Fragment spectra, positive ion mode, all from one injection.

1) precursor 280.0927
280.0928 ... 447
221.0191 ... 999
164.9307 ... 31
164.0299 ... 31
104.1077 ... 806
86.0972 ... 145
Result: [M+Na]+ of C8H20NO6P: Glycero-3-phosphocholine, C[N+](C)(C)CCOP(=O)([O-])OCC(O)CO. Class: Glycerophospholipids. Retention 0.6 min.
Possible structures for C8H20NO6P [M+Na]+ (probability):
  Glycero-3-phosphocholine, C[N+](C)(C)CCOP(=O)([O-])OCC(O)CO 0.98
  none of these 0.02
Peaks:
  m/z 280.0928 C8H20NNaO6P+ (precursor)
  m/z 221.0191 C5H11NaO6P+ (C3H9N lost)
  m/z 104.1077 C5H14NO+ choline
  m/z 86.0972 C5H12N+

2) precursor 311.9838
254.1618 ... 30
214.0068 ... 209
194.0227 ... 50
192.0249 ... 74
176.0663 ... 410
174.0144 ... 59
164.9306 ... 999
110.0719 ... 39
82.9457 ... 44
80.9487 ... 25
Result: No annotation. Retention 0.7 min.

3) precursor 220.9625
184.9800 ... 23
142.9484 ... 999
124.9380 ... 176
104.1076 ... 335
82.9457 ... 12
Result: No confident match or formula. Retention 0.7 min.

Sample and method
Organism or sample type: Bifidobacterium longum
Acquired on: Q Exactive
Study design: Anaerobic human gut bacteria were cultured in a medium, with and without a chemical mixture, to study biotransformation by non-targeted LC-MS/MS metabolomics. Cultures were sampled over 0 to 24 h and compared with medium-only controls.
Extract: methanol-water 1:1
Method: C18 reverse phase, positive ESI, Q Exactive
Strain: ATCC 15697
Time: 24 h
Treatment: no chemical mixture (control)
Dataset: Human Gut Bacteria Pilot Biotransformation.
